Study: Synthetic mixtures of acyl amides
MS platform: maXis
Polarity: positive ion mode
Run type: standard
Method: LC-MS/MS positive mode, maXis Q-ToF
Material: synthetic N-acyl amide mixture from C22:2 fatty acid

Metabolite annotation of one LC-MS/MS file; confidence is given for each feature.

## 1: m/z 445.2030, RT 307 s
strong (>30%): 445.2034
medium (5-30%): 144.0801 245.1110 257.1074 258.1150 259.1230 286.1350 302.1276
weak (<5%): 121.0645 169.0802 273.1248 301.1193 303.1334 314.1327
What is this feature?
Unknown.

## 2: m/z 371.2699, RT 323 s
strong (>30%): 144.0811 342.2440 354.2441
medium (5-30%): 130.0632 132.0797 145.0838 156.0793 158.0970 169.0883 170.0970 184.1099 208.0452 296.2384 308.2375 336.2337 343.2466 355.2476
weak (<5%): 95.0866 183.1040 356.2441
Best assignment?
Composition C23H35N2O2+; not identified further. Confidence 0.97.
Peak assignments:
- m/z 354.2441 C23H32NO2+
- m/z 342.2440 C22H32NO2+
- m/z 336.2337 C23H30NO+
- m/z 308.2375 C22H30N+
- m/z 296.2384 C21H30N+
- m/z 170.0970 C12H12N+
- m/z 169.0883 C12H11N+•
- m/z 158.0970 C11H12N+
- m/z 95.0866 C7H11+

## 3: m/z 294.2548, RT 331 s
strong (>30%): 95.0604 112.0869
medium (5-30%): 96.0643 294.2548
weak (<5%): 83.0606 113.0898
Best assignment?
Ion C17H32N3O+, likely [M+H]+ of C17H31N3O; structure open. Likely class: Fatty Acyls. Confidence 0.98.
Peak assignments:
- m/z 294.2548 C17H32N3O+ (precursor)
- m/z 112.0869 C5H10N3+
- m/z 95.0604 C5H7N2+
- m/z 83.0606 C4H7N2+

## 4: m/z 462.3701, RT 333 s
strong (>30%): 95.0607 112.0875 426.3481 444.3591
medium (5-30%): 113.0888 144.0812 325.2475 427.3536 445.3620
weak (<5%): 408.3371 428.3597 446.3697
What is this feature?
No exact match. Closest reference: *NCCc1ncc[nH]1 with * = one 22:3 acyl chain ([M+H]+ 428.3635), shifted by +34.0055 (+H2O2). Likely C27H47N3O3, observed as [M+H]+. The scaffold is a hypothesis.
Peak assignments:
- m/z 444.3591 C27H46N3O2+
- m/z 112.0875 C5H10N3+
- m/z 95.0607 C5H7N2+

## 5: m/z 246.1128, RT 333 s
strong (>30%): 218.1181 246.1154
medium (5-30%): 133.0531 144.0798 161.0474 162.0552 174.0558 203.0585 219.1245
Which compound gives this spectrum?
Composition C14H16NO3+; not identified further. Likely class: Quinolines and derivatives. Confidence 0.98.
Peak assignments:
- m/z 246.1154 C14H16NO3+ (precursor)
- m/z 218.1181 C13H16NO2+
- m/z 174.0558 C10H8NO2+
- m/z 162.0552 C9H8NO2+
- m/z 161.0474 C9H7NO2+•

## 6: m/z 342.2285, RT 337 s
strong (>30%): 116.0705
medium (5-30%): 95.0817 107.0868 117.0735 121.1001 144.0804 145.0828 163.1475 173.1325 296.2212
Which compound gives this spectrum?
Ion C18H32NO5+, likely [M+H]+ of C18H31NO5; structure open. Confidence 0.94.
Peak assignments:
- m/z 296.2212 C17H30NO3+
- m/z 173.1325 C13H17+
- m/z 163.1475 C12H19+
- m/z 116.0705 C5H10NO2+

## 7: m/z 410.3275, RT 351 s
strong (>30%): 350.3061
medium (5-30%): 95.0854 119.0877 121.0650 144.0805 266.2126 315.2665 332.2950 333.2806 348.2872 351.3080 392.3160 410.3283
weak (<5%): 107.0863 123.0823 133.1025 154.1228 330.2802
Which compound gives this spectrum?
Composition C24H44NO4+; not identified further. Confidence 0.98.
Peak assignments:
- m/z 410.3283 C24H44NO4+ (precursor)
- m/z 392.3160 C24H42NO3+
- m/z 350.3061 C22H40NO2+
- m/z 333.2806 C22H37O2+
- m/z 332.2950 C22H38NO+
- m/z 330.2802 C22H36NO+
- m/z 266.2126 C16H28NO2+
- m/z 154.1228 C9H16NO+
- m/z 121.0650 C8H9O+
- m/z 107.0863 C8H11+
- m/z 95.0854 C7H11+

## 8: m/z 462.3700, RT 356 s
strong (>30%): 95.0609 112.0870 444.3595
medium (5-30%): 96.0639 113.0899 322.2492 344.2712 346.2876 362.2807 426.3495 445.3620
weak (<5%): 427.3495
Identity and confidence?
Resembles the [M+H]+ spectrum of *NCCc1ncc[nH]1 with * = one 22:3 acyl chain (m/z 428.3635); the precursor differs by +H2O2. That gives C27H47N3O3 ([M+H]+). Probably two hydroxyls across a double bond; the site is not known. The scaffold is a hypothesis.
Peak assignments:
- m/z 444.3595 C27H46N3O2+
- m/z 112.0870 C5H10N3+
- m/z 95.0609 C5H7N2+

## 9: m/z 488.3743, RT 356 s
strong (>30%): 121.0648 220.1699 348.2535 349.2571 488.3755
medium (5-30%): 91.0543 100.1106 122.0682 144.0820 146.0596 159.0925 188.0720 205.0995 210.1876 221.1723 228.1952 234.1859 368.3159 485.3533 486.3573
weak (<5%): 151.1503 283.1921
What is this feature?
Composition C30H50NO4+; not identified further. Confidence 0.92.
Peak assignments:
- m/z 488.3755 C30H50NO4+ (precursor)
- m/z 368.3159 C22H42NO3+
- m/z 348.2535 C21H34NO3+
- m/z 283.1921 C16H27O4+
- m/z 234.1859 C15H24NO+
- m/z 228.1952 C13H26NO2+
- m/z 220.1699 C14H22NO+
- m/z 146.0596 C9H8NO+
- m/z 121.0648 C8H9O+
- m/z 91.0543 C7H7+

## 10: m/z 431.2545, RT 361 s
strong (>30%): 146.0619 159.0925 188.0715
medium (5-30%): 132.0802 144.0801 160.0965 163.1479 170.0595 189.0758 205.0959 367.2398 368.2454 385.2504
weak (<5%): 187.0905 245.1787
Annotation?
Composition C24H35N2O5+; not identified further. Confidence 0.99.
Peak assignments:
- m/z 385.2504 C23H33N2O3+
- m/z 367.2398 C23H31N2O2+
- m/z 188.0715 C11H10NO2+
- m/z 170.0595 C11H8NO+
- m/z 163.1479 C12H19+
- m/z 159.0925 C10H11N2+
- m/z 132.0802 C9H10N+

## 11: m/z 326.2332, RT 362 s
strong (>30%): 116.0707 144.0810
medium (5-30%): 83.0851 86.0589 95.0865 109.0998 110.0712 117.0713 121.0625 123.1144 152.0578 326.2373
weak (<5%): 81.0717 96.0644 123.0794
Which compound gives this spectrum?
Composition C18H32NO4+; not identified further. Likely class: Carboxylic acids and derivatives. Confidence 0.98.
Peak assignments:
- m/z 116.0707 C5H10NO2+
- m/z 95.0865 C7H11+
- m/z 83.0851 C6H11+

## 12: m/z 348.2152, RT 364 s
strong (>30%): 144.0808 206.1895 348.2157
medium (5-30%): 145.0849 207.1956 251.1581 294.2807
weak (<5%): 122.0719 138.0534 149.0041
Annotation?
Composition C18H31NNaO4+; not identified further. This ion alone may not settle the call. Confidence 0.96.
Peak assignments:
- m/z 348.2157 C18H31NNaO4+ (precursor)
- m/z 138.0534 C5H9NNaO2+
